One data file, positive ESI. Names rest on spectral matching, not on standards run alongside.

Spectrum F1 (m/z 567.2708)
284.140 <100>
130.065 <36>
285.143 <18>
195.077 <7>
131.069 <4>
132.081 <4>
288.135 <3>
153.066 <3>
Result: The ion is C32H35N6O4+. Class: Carboxylic acids and derivatives. (p = 1.00). RT 9.4 min.
Annotated peaks: m/z 130.065 C9H8N+; m/z 132.081 C9H10N+; m/z 195.077 C9H11N2O3+; m/z 284.140 C16H18N3O2+

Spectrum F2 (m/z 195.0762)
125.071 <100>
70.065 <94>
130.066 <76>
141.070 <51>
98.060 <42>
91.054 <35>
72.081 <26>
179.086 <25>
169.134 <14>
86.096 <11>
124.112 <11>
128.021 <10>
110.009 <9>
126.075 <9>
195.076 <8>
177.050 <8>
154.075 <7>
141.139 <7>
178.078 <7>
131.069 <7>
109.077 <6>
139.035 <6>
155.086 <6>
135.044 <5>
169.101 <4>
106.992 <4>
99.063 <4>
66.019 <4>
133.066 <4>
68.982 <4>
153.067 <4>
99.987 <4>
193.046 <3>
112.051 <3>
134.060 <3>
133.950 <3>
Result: The ion is C9H11N2O3+. (p = 0.93). RT 9.4 min.
Possible structures for C9H12N2O4 [M+H-H2O]+ (probability): O=C(O)CC1NC(=O)C2CCCN2C1=O 24%; none of these 76%
Annotated peaks: m/z 70.065 C4H8N+; m/z 91.054 C7H7+; m/z 98.060 C5H8NO+ loss of C4H3NO2; m/z 109.077 C6H9N2+ loss of C3H2O3; m/z 125.071 C6H9N2O+ loss of C3H2O2; m/z 135.044 C8H7O2+ loss of CH4N2O; m/z 195.076 C9H11N2O3+ precursor

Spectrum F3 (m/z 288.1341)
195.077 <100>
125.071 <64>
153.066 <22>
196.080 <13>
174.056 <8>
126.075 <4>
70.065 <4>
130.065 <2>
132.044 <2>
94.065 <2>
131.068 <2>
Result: The ion is C15H18N3O3+. (p = 1.00). RT 9.4 min.
Annotated peaks: m/z 125.071 C6H9N2O+; m/z 153.066 C7H9N2O2+; m/z 174.056 C10H8NO2+; m/z 195.077 C9H11N2O3+ loss of C6H7N

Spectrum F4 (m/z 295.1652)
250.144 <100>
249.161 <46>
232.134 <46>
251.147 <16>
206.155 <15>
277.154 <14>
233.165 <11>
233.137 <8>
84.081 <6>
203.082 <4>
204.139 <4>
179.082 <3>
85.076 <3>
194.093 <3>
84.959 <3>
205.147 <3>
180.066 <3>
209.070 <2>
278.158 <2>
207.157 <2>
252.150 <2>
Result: C15H23N2O4+; most likely C15H22N2O4 as [M+H]+. No structure assigned. (p = 0.88). RT 9.9 min.
Annotated peaks: m/z 84.081 C5H10N+; m/z 206.155 C13H20NO+ loss of C2H3NO3; m/z 232.134 C14H18NO2+ loss of CH5NO2; m/z 233.165 C14H21N2O+ loss of CH2O3; m/z 249.161 C14H21N2O2+ loss of CH2O2; m/z 250.144 C14H20NO3+ loss of CH3NO; m/z 277.154 C15H21N2O3+ loss of H2O

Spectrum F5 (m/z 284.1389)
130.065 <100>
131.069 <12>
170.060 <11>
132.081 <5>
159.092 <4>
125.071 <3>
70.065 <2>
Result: Neutral formula C16H17N3O2 ([M+H]+); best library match cyclo(L-Trp-L-Pro), SMILES O=C1NC(Cc2c[nH]c3ccccc23)C(=O)N2CCCC12. Belongs to Organic acids and derivatives / Carboxylic acids and derivatives. RT 10.2 min.
Annotated peaks: m/z 125.071 C6H9N2O+; m/z 130.065 C9H8N+ indolylmethyl (quinolinium); m/z 132.081 C9H10N+ (piece *Cc1c[nH]c2ccccc12); m/z 159.092 C10H11N2+ tryptophan immonium; m/z 170.060 C11H8NO+

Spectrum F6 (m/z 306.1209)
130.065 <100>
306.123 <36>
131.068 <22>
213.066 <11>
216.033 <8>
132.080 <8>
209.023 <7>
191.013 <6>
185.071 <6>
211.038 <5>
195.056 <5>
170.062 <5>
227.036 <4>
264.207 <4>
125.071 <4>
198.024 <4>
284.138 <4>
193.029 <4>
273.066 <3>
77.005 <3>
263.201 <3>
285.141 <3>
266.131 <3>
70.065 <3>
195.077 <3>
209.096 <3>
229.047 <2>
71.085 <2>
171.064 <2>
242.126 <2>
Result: C16H17N3NaO2+; most likely C16H17N3O2 as [M+Na]+. No structure assigned. (p = 0.96). RT 10.2 min.
Possible structures for C16H17N3O2 [M+Na]+ (probability): cyclo(L-Trp-L-Pro), O=C1NC(Cc2c[nH]c3ccccc23)C(=O)N2CCCC12 18%; none of these 82%
Annotated peaks: m/z 130.065 C9H8N+; m/z 185.071 C11H9N2O+; m/z 195.056 C12H7N2O+; m/z 213.066 C12H9N2O2+ loss of C4H8NNa; m/z 306.123 C16H17N3NaO2+ precursor

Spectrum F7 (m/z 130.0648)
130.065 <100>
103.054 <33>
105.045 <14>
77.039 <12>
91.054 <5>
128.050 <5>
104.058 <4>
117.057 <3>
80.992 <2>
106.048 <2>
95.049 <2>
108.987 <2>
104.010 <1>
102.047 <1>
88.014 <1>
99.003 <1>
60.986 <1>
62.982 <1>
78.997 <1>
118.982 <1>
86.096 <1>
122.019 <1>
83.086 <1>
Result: C9H8N+; most likely C9H7N as [M+H]+. No structure assigned. (p = 0.95). RT 10.2 min.
Annotated peaks: m/z 77.039 C6H5+ loss of C3H3N; m/z 91.054 C7H7+ loss of C2HN; m/z 103.054 C8H7+ loss of HCN; m/z 117.057 C8H7N+•; m/z 130.065 C9H8N+ precursor

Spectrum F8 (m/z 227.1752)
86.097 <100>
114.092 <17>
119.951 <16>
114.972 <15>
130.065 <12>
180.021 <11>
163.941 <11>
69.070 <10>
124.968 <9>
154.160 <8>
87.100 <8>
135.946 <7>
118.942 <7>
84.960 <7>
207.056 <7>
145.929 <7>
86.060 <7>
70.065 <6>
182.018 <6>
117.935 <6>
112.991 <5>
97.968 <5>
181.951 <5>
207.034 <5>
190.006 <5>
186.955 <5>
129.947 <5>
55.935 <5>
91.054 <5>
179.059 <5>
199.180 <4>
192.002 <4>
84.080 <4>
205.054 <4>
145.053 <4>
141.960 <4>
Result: The ion is C12H23N2O2+. Class: Carboxylic acids and derivatives. (p = 0.92). RT 10.4 min.
Annotated peaks: m/z 69.070 C5H9+; m/z 70.065 C4H8N+; m/z 86.060 C4H8NO+; m/z 86.097 C5H12N+; m/z 91.054 C7H7+; m/z 114.092 C6H12NO+; m/z 154.160 C10H20N+ loss of C2H3NO2

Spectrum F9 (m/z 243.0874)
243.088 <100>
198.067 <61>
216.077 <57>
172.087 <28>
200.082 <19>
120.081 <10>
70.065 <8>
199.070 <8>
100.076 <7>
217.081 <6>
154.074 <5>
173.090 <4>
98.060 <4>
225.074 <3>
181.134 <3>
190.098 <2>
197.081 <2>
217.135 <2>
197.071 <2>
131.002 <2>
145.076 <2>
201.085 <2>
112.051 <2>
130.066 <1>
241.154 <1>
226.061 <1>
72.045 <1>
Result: [M+H]+ of C12H10N4O2. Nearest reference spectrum lumichrome, Cc1cc2nc3nc(O)nc(O)c3nc2cc1C; the fit is partial, so an isomer is as likely. (Organoheterocyclic compounds / Pteridines and derivatives). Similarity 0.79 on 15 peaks. RT 10.6 min.
Annotated peaks: m/z 130.066 C9H8N+; m/z 145.076 C9H9N2+ loss of C3H2N2O2; m/z 172.087 C10H10N3+ loss of C2HNO2; m/z 198.067 C11H8N3O+ loss of CH3NO; m/z 200.082 C11H10N3O+ loss of HNCO; m/z 216.077 C11H10N3O2+ loss of HCN; m/z 243.088 C12H11N4O2+ precursor

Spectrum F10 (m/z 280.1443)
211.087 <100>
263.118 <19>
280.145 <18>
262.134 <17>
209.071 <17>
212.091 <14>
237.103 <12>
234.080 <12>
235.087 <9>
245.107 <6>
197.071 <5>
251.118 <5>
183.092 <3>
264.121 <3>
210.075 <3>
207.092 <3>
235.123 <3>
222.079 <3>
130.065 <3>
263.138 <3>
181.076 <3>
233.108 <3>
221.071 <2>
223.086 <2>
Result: C17H18N3O+; most likely C17H17N3O as [M+H]+. No structure assigned. (p = 0.98). RT 10.6 min.
Annotated peaks: m/z 197.071 C12H9N2O+ loss of C5H9N; m/z 209.071 C13H9N2O+ loss of C4H9N; m/z 211.087 C13H11N2O+ loss of C4H7N; m/z 234.080 C15H10N2O+•; m/z 235.087 C15H11N2O+ loss of C2H7N; m/z 237.103 C15H13N2O+ loss of C2H5N; m/z 245.107 C17H13N2+ loss of H2O + NH3; m/z 251.118 C16H15N2O+ loss of CH3N; m/z 262.134 C17H16N3+ loss of H2O; m/z 263.118 C17H15N2O+ loss of NH3; m/z 280.145 C17H18N3O+ precursor

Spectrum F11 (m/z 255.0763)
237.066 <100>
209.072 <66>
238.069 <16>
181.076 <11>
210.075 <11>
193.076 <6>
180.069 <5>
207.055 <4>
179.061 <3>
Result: C14H11N2O3+; most likely C14H10N2O3 as [M+H]+. No structure assigned. (p = 0.95). RT 10.8 min.
Possible structures for C14H10N2O3 [M+H]+ (probability): 6-(hydroxymethyl)phenazine-1-carboxylic acid, O=C(O)c1cccc2nc3c(CO)cccc3nc12 11%; none of these 89%
Annotated peaks: m/z 181.076 C12H9N2+ loss of C2H2O3; m/z 193.076 C13H9N2+ loss of CH2O3; m/z 209.072 C13H9N2O+ loss of CH2O2; m/z 237.066 C14H9N2O2+ loss of H2O

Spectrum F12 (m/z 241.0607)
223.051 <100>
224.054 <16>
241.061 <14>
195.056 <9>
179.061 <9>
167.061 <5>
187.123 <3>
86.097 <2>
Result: C13H9N2O3+; most likely C13H8N2O3 as [M+H]+. No structure assigned. Class: Diazanaphthalenes. (p = 0.99). RT 10.9 min.
Possible structures for C13H8N2O3 [M+H]+ (probability): 2-Hydroxyphenanzine-1-Carboxylic acid, O=C(O)c1c2[nH]c3ccccc3nc-2ccc1=O 14%; 6-hydroxyphenazine-1-carboxylic acid, O=C(O)c1cccc2nc3c(O)cccc3nc12 13%; 1,4-DPCA, O=C(O)c1c[nH]c2c(ccc3cccnc32)c1=O 8%; none of these 65%
Annotated peaks: m/z 167.061 C11H7N2+ loss of C2H2O3; m/z 179.061 C12H7N2+ loss of CH2O3; m/z 195.056 C12H7N2O+ loss of CH2O2; m/z 223.051 C13H7N2O2+ loss of H2O; m/z 241.061 C13H9N2O3+ precursor

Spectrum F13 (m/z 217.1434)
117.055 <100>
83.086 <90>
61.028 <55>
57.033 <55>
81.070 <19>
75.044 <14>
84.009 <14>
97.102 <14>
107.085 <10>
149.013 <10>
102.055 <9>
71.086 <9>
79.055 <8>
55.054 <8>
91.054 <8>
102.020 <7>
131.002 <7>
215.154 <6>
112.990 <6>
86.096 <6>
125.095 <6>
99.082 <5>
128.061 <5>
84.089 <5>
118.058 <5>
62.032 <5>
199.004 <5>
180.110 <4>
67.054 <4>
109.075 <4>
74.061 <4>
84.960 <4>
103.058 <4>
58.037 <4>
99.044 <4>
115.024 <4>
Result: C11H21O4+; most likely C11H20O4 as [M+H]+. No structure assigned. (p = 0.90). RT 10.9 min.
Annotated peaks: m/z 55.054 C4H7+; m/z 57.033 C3H5O+; m/z 61.028 C2H5O2+; m/z 67.054 C5H7+; m/z 71.086 C5H11+; m/z 75.044 C3H7O2+; m/z 79.055 C6H7+; m/z 81.070 C6H9+; m/z 83.086 C6H11+; m/z 91.054 C7H7+; m/z 97.102 C7H13+; m/z 117.055 C5H9O3+

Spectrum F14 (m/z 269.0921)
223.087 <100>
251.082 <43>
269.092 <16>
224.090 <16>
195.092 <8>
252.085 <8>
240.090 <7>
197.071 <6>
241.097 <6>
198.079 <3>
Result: C15H13N2O3+; most likely C15H12N2O3 as [M+H]+. No structure assigned. (p = 0.94). RT 11.1 min.
Annotated peaks: m/z 195.092 C13H11N2+ loss of C2H2O3; m/z 197.071 C12H9N2O+ loss of C3H4O2; m/z 223.087 C14H11N2O+ loss of CH2O2; m/z 241.097 C14H13N2O2+ loss of CO; m/z 251.082 C15H11N2O2+ loss of H2O; m/z 269.092 C15H13N2O3+ precursor

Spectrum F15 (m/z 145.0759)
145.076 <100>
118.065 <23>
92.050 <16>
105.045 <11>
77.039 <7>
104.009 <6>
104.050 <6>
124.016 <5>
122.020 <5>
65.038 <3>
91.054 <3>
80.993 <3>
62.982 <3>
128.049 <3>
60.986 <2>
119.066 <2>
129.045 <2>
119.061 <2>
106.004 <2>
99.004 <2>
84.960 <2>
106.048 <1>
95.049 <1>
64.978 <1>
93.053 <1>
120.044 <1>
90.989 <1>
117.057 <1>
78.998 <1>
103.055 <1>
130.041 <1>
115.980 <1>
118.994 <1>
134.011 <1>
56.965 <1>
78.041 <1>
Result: C9H9N2+; most likely C9H8N2 as [M+H]+. No structure assigned. (p = 0.94). RT 11.3 min.
Possible structures for C9H8N2 [M+H]+ (probability): 2-methylquinoxaline, Cc1cnc2ccccc2n1 25%; 2-methylidene-1H-indol-3-imine, C=C1Nc2ccccc2C1=N 6%; none of these 69%
Annotated peaks: m/z 65.038 C5H5+ loss of C4H4N2; m/z 77.039 C6H5+ loss of C3H4N2; m/z 91.054 C7H7+ loss of C2H2N2; m/z 92.050 C6H6N+ loss of C3H3N; m/z 104.050 C7H6N+ loss of C2H3N; m/z 105.045 C6H5N2+ loss of C3H4; m/z 118.065 C8H8N+ loss of HCN; m/z 119.061 C7H7N2+ loss of C2H2; m/z 128.049 C9H6N+ loss of NH3; m/z 129.045 C8H5N2+ loss of CH4; m/z 145.076 C9H9N2+ precursor

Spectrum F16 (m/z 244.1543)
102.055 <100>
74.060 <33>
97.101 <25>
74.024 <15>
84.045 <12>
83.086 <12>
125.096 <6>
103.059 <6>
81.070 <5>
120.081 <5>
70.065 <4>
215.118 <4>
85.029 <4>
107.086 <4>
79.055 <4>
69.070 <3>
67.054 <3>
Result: The ion is C12H22NO4+. Class: Carboxylic acids and derivatives. (p = 1.00). RT 11.4 min.
Annotated peaks: m/z 70.065 C4H8N+; m/z 74.024 C2H4NO2+; m/z 74.060 C3H8NO+; m/z 81.070 C6H9+; m/z 83.086 C6H11+; m/z 84.045 C4H6NO+; m/z 97.101 C7H13+; m/z 102.055 C4H8NO2+; m/z 120.081 C8H10N+; m/z 125.096 C8H13O+

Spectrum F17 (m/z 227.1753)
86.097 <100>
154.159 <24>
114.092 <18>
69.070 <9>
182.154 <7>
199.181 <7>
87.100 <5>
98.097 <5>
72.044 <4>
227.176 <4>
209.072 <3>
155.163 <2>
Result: The ion is C12H23N2O2+. Class: Carboxylic acids and derivatives. (p = 1.00). RT 11.5 min.
Annotated peaks: m/z 69.070 C5H9+; m/z 72.044 C3H6NO+; m/z 86.097 C5H12N+; m/z 98.097 C6H12N+; m/z 114.092 C6H12NO+; m/z 154.159 C10H20N+ loss of C2H3NO2; m/z 182.154 C11H20NO+ loss of CH3NO; m/z 199.181 C11H23N2O+ loss of CO; m/z 227.176 C12H23N2O2+ precursor

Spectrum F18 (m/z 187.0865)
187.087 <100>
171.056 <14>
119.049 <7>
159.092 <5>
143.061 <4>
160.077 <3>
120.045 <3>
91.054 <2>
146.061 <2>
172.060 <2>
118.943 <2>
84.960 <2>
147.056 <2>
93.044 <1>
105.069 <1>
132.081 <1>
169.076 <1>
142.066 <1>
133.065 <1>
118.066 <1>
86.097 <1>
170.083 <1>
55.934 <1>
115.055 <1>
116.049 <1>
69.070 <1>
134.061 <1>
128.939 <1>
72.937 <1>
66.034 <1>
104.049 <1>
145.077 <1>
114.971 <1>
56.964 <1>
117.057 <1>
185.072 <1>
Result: C11H11N2O+; most likely C11H10N2O as [M+H]+. No structure assigned. (p = 0.99). RT 11.5 min.
Annotated peaks: m/z 66.034 C4H4N+; m/z 91.054 C7H7+ loss of C4H4N2O; m/z 93.044 C5H5N2+ loss of C6H6O; m/z 104.049 C7H6N+ loss of C4H5NO; m/z 105.069 C8H9+ loss of C3H2N2O; m/z 115.055 C9H7+ loss of C2H4N2O; m/z 116.049 C8H6N+ loss of C3H5NO; m/z 119.049 C8H7O+ loss of C3H4N2; m/z 120.045 C7H6NO+ loss of C4H5N; m/z 132.081 C9H10N+ loss of C2HNO; m/z 133.065 C9H9O+ loss of C2H2N2; m/z 142.066 C10H8N+ loss of CH3NO; m/z 143.061 C9H7N2+ loss of C2H4O; m/z 145.077 C9H9N2+ loss of C2H2O; m/z 146.061 C9H8NO+ loss of C2H3N; m/z 147.056 C8H7N2O+ loss of C3H4; m/z 159.092 C10H11N2+ loss of CO; m/z 160.077 C10H10NO+ loss of HCN; m/z 169.076 C11H9N2+ loss of H2O; m/z 171.056 C10H7N2O+ loss of CH4; m/z 187.087 C11H11N2O+ precursor

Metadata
Species: Pseudomonas aurantiaca
Mass spectrometer: maXis
Preparation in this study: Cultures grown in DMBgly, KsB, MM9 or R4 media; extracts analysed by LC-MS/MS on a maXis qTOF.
Strain: PB-St2
Medium: KsB
Study: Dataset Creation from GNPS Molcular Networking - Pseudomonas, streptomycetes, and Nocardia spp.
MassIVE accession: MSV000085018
